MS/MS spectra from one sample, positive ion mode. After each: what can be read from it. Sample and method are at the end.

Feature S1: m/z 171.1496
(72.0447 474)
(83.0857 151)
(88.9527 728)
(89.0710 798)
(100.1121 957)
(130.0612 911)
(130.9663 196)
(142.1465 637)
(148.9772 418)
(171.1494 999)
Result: Ion C9H19N2O+, likely [M+H]+ of C9H18N2O; structure open. Eluted at 205 s.
Peaks:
- 72.0447 C3H6NO+
- 83.0857 C6H11+
- 89.0710 C3H9N2O+
- 100.1121 C6H14N+
- 171.1494 precursor

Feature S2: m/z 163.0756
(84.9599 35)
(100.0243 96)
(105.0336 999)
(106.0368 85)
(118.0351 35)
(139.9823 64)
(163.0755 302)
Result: Ion formula C10H11O2+; adduct and structure open. Possibly formed in the source. Eluted at 198 s.
Peaks:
- 105.0336 C7H5O+
- 163.0755 precursor

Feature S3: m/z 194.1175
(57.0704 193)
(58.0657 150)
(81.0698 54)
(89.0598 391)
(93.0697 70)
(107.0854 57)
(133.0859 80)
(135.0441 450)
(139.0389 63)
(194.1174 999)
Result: Ion formula C11H16NO2+; adduct and structure open. Eluted at 192 s.
Peaks:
- 57.0704 C4H9+
- 58.0657 C3H8N+
- 81.0698 C6H9+
- 93.0697 C7H9+
- 107.0854 C8H11+
- 135.0441 C8H7O2+
- 194.1174 precursor
Structure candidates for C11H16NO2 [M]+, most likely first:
- (4-carboxyphenyl)methyl-trimethylazanium, C[N+](C)(C)Cc1ccc(C(=O)O)cc1 (15%)
- not listed (85%)

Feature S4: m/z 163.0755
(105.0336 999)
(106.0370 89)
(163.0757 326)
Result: Ion formula C10H11O2+; adduct and structure open. Possibly formed in the source. Eluted at 262 s.
Peaks:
- 105.0336 C7H5O+
- 163.0757 precursor

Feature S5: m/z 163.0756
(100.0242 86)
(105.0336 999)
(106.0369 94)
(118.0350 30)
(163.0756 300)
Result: Ion formula C10H11O2+; adduct and structure open. Possibly formed in the source. Eluted at 230 s.
Peaks:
- 105.0336 C7H5O+
- 163.0756 precursor

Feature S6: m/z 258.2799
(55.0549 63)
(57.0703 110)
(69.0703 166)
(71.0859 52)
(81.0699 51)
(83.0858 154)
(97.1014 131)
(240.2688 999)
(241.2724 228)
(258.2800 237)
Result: Ion C16H36NO+, likely [M+H]+ of C16H35NO; structure open. Eluted at 198 s.
Peaks:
- 55.0549 C4H7+
- 57.0703 C4H9+
- 69.0703 C5H9+
- 71.0859 C5H11+
- 81.0699 C6H9+
- 83.0858 C6H11+
- 97.1014 C7H13+
- 240.2688 C16H34N+
- 258.2800 precursor
Structure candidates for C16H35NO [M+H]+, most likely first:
- 1-aminohexadecan-2-ol, CCCCCCCCCCCCCCC(O)CN (22%)
- CCCCCCCCCCCCC(O)CCCN (in silico) (3%)
- not listed (75%)

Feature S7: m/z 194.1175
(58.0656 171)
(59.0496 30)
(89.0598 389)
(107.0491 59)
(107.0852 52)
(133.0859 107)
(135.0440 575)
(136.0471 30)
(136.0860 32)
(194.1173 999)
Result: Ion formula C11H16NO2+; adduct and structure open. Eluted at 205 s.
Peaks:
- 58.0656 C3H8N+
- 59.0496 C3H7O+
- 107.0491 C7H7O+
- 107.0852 C8H11+
- 135.0440 C8H7O2+
- 194.1173 precursor
Structure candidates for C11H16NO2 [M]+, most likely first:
- (4-carboxyphenyl)methyl-trimethylazanium, C[N+](C)(C)Cc1ccc(C(=O)O)cc1 (15%)
- not listed (85%)

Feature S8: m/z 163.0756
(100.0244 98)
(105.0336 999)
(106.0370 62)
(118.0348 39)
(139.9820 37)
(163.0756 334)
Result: Ion formula C10H11O2+; adduct and structure open. Possibly formed in the source. Eluted at 219 s.
Peaks:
- 105.0336 C7H5O+
- 163.0756 precursor

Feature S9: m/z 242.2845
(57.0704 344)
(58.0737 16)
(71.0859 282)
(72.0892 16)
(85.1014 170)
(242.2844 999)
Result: Ion formula C16H36N+; adduct and structure open. Likely class: Organonitrogen compounds. Eluted at 265 s.
Peaks:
- 57.0704 C4H9+
- 71.0859 C5H11+
- 85.1014 C6H13+
- 242.2844 precursor

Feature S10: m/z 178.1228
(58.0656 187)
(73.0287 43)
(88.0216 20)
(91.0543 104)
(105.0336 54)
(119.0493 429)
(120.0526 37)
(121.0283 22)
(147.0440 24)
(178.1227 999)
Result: Ion formula C11H16NO+; adduct and structure open. Eluted at 227 s.
Peaks:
- 58.0656 C3H8N+
- 91.0543 C7H7+
- 105.0336 C7H5O+
- 119.0493 C8H7O+
- 178.1227 precursor
Structure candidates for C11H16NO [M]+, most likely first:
- (2-formylphenyl)methyl-trimethylazanium, C[N+](C)(C)Cc1ccccc1C=O (16%)
- trimethyl(phenacyl)azanium, C[N+](C)(C)CC(=O)c1ccccc1 (9%)
- (3-formylphenyl)methyl-trimethylazanium, C[N+](C)(C)Cc1cccc(C=O)c1 (6%)
- not listed (69%)

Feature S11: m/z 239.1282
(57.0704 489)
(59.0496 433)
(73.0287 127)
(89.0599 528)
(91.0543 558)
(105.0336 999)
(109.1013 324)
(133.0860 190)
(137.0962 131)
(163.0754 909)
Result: Ion C13H19O4+, likely [M+H]+ of C13H18O4; structure open. Likely class: Benzene and substituted derivatives. Eluted at 206 s.
Peaks:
- 57.0704 C4H9+
- 59.0496 C3H7O+
- 73.0287 C3H5O2+
- 89.0599 C4H9O2+
- 91.0543 C7H7+
- 105.0336 C7H5O+
- 109.1013 C8H13+
- 133.0860 C6H13O3+
- 137.0962 C9H13O+
- 163.0754 C10H11O2+

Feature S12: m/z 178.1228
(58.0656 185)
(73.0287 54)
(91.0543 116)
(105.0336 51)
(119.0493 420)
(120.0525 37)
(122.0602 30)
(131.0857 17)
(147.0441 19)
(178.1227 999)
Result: Ion formula C11H16NO+; adduct and structure open. Eluted at 196 s.
Peaks:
- 58.0656 C3H8N+
- 91.0543 C7H7+
- 105.0336 C7H5O+
- 119.0493 C8H7O+
- 122.0602 C7H8NO+
- 178.1227 precursor
Structure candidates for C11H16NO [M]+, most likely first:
- (2-formylphenyl)methyl-trimethylazanium, C[N+](C)(C)Cc1ccccc1C=O (16%)
- trimethyl(phenacyl)azanium, C[N+](C)(C)CC(=O)c1ccccc1 (9%)
- (3-formylphenyl)methyl-trimethylazanium, C[N+](C)(C)Cc1cccc(C=O)c1 (6%)
- not listed (69%)

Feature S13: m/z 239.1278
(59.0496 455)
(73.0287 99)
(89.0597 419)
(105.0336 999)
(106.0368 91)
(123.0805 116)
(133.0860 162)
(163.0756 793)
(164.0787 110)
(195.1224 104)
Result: Ion C13H19O4+, likely [M+H]+ of C13H18O4; structure open. Eluted at 174 s.
Peaks:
- 59.0496 C3H7O+
- 73.0287 C3H5O2+
- 89.0597 C4H9O2+
- 105.0336 C7H5O+
- 123.0805 C8H11O+
- 133.0860 C6H13O3+
- 163.0756 C10H11O2+
Structure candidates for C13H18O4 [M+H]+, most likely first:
- 2-[2-(2-methoxyethoxy)ethoxy]-1-phenylethanone, COCCOCCOCC(=O)c1ccccc1 (14%)
- 1-(2-hydroxypropoxy)propan-2-yl benzoate, CC(O)COCC(C)OC(=O)c1ccccc1 (9%)
- not listed (77%)

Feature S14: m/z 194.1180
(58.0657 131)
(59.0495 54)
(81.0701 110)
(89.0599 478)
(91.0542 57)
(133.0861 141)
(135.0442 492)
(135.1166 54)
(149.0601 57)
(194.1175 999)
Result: Ion formula C11H16NO2+; adduct and structure open. Eluted at 180 s.
Peaks:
- 58.0657 C3H8N+
- 59.0495 C3H7O+
- 81.0701 C6H9+
- 91.0542 C7H7+
- 135.0442 C8H7O2+
- 135.1166 C10H15+
- 149.0601 C9H9O2+
- 194.1175 precursor
Structure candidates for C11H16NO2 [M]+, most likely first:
- (4-carboxyphenyl)methyl-trimethylazanium, C[N+](C)(C)Cc1ccc(C(=O)O)cc1 (15%)
- not listed (85%)

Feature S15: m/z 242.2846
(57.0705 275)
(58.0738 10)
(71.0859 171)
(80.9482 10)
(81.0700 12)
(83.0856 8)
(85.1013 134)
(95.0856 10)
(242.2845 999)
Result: Ion formula C16H36N+; adduct and structure open. Eluted at 244 s.
Peaks:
- 57.0705 C4H9+
- 71.0859 C5H11+
- 85.1013 C6H13+
- 242.2845 precursor

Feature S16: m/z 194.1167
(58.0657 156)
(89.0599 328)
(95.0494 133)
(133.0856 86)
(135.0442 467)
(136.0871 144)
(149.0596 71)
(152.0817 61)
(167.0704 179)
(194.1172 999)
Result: Ion formula C11H16NO2+; adduct and structure open. Eluted at 268 s.
Peaks:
- 58.0657 C3H8N+
- 95.0494 C6H7O+
- 135.0442 C8H7O2+
- 149.0596 C9H9O2+
- 194.1172 precursor
Structure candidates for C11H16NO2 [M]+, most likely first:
- (4-carboxyphenyl)methyl-trimethylazanium, C[N+](C)(C)Cc1ccc(C(=O)O)cc1 (41%)
- not listed (59%)

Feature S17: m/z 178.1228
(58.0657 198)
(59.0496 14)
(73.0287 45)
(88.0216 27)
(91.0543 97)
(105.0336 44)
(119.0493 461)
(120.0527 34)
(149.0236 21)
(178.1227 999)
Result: Ion formula C11H16NO+; adduct and structure open. Eluted at 248 s.
Peaks:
- 58.0657 C3H8N+
- 91.0543 C7H7+
- 105.0336 C7H5O+
- 119.0493 C8H7O+
- 178.1227 precursor
Structure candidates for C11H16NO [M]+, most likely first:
- (3-formylphenyl)methyl-trimethylazanium, C[N+](C)(C)Cc1cccc(C=O)c1 (34%)
- (2-formylphenyl)methyl-trimethylazanium, C[N+](C)(C)Cc1ccccc1C=O (27%)
- trimethyl(phenacyl)azanium, C[N+](C)(C)CC(=O)c1ccccc1 (16%)
- (4-formylphenyl)methyl-trimethylazanium, C[N+](C)(C)Cc1ccc(C=O)cc1 (4%)
- not listed (19%)

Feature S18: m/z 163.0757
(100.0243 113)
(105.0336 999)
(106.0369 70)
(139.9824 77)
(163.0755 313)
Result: Ion formula C10H11O2+; adduct and structure open. Possibly formed in the source. Eluted at 209 s.
Peaks:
- 105.0336 C7H5O+
- 163.0755 precursor

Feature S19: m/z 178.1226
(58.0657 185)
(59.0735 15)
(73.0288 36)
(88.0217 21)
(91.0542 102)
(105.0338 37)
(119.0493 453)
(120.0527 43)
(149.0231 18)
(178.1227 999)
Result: Ion formula C11H16NO+; adduct and structure open. Eluted at 261 s.
Peaks:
- 58.0657 C3H8N+
- 91.0542 C7H7+
- 105.0338 C7H5O+
- 119.0493 C8H7O+
- 178.1227 precursor
Structure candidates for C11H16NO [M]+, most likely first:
- (3-formylphenyl)methyl-trimethylazanium, C[N+](C)(C)Cc1cccc(C=O)c1 (34%)
- (2-formylphenyl)methyl-trimethylazanium, C[N+](C)(C)Cc1ccccc1C=O (27%)
- trimethyl(phenacyl)azanium, C[N+](C)(C)CC(=O)c1ccccc1 (16%)
- (4-formylphenyl)methyl-trimethylazanium, C[N+](C)(C)Cc1ccc(C=O)cc1 (4%)
- not listed (19%)

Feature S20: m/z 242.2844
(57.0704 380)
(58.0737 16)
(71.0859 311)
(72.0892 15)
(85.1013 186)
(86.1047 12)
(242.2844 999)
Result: Ion formula C16H36N+; adduct and structure open. Likely class: Organonitrogen compounds. Eluted at 254 s.
Peaks:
- 57.0704 C4H9+
- 71.0859 C5H11+
- 85.1013 C6H13+
- 242.2844 precursor

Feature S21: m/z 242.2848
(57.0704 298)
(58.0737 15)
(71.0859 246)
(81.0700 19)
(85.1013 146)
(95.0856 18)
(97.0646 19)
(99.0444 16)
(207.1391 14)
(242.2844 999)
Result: Ion formula C16H36N+; adduct and structure open. Eluted at 223 s.
Peaks:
- 57.0704 C4H9+
- 71.0859 C5H11+
- 85.1013 C6H13+
- 242.2844 precursor

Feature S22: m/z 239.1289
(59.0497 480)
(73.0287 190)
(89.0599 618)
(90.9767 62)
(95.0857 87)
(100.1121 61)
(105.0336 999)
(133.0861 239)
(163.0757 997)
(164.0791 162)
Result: Ion C13H19O4+, likely [M+H]+ of C13H18O4; structure open. Eluted at 220 s.
Peaks:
- 59.0497 C3H7O+
- 73.0287 C3H5O2+
- 89.0599 C4H9O2+
- 95.0857 C7H11+
- 105.0336 C7H5O+
- 133.0861 C6H13O3+
- 163.0757 C10H11O2+
Structure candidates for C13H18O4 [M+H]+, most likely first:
- 2-[2-(2-methoxyethoxy)ethoxy]-1-phenylethanone, COCCOCCOCC(=O)c1ccccc1 (14%)
- 1-(2-hydroxypropoxy)propan-2-yl benzoate, CC(O)COCC(C)OC(=O)c1ccccc1 (9%)
- not listed (77%)

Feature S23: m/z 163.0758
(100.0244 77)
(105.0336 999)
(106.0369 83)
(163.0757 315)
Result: Ion formula C10H11O2+; adduct and structure open. Possibly formed in the source. Eluted at 240 s.
Peaks:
- 105.0336 C7H5O+
- 163.0757 precursor

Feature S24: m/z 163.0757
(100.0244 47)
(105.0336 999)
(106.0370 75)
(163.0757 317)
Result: Ion formula C10H11O2+; adduct and structure open. Possibly formed in the source. Eluted at 251 s.
Peaks:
- 105.0336 C7H5O+
- 163.0757 precursor

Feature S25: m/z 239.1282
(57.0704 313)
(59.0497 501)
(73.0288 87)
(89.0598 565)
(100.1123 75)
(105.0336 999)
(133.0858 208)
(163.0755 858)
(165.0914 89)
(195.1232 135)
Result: Ion C13H19O4+, likely [M+H]+ of C13H18O4; structure open. Eluted at 246 s.
Peaks:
- 57.0704 C4H9+
- 59.0497 C3H7O+
- 73.0288 C3H5O2+
- 89.0598 C4H9O2+
- 105.0336 C7H5O+
- 133.0858 C6H13O3+
- 163.0755 C10H11O2+
- 165.0914 C10H13O2+
Structure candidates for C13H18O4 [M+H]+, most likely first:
- 2-[2-(2-methoxyethoxy)ethoxy]-1-phenylethanone, COCCOCCOCC(=O)c1ccccc1 (14%)
- 1-(2-hydroxypropoxy)propan-2-yl benzoate, CC(O)COCC(C)OC(=O)c1ccccc1 (9%)
- not listed (77%)

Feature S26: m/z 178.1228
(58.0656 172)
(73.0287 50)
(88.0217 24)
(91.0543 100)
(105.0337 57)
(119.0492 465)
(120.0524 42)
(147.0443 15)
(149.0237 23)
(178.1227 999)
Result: Ion formula C11H16NO+; adduct and structure open. Eluted at 216 s.
Peaks:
- 58.0656 C3H8N+
- 91.0543 C7H7+
- 105.0337 C7H5O+
- 119.0492 C8H7O+
- 178.1227 precursor
Structure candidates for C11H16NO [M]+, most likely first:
- (3-formylphenyl)methyl-trimethylazanium, C[N+](C)(C)Cc1cccc(C=O)c1 (34%)
- (2-formylphenyl)methyl-trimethylazanium, C[N+](C)(C)Cc1ccccc1C=O (27%)
- trimethyl(phenacyl)azanium, C[N+](C)(C)CC(=O)c1ccccc1 (16%)
- (4-formylphenyl)methyl-trimethylazanium, C[N+](C)(C)Cc1ccc(C=O)cc1 (4%)
- not listed (19%)

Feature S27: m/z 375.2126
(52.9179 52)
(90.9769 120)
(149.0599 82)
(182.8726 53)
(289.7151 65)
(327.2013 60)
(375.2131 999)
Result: Not annotated. Eluted at 179 s.

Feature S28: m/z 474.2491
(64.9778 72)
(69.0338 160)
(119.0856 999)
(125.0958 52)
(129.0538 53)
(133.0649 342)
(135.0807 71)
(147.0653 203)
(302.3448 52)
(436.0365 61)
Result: Not annotated. Eluted at 202 s.

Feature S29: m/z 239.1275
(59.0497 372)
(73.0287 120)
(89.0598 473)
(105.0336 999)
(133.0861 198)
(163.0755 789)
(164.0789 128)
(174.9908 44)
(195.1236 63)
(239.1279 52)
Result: Ion C13H19O4+, likely [M+H]+ of C13H18O4; structure open. Eluted at 188 s.
Peaks:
- 59.0497 C3H7O+
- 73.0287 C3H5O2+
- 89.0598 C4H9O2+
- 105.0336 C7H5O+
- 133.0861 C6H13O3+
- 163.0755 C10H11O2+
- 239.1279 precursor
Structure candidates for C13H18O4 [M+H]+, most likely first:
- 2-[2-(2-methoxyethoxy)ethoxy]-1-phenylethanone, COCCOCCOCC(=O)c1ccccc1 (14%)
- 1-(2-hydroxypropoxy)propan-2-yl benzoate, CC(O)COCC(C)OC(=O)c1ccccc1 (9%)
- not listed (77%)

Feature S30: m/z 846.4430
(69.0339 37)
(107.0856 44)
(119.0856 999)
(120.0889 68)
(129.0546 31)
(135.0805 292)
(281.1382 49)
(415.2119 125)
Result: Unassigned. Eluted at 222 s.

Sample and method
Mass spectrometer: Q Exactive
Run type: blank
Method: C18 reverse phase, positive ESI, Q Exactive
Tags: SEED, untargeted metabolomics, fecal
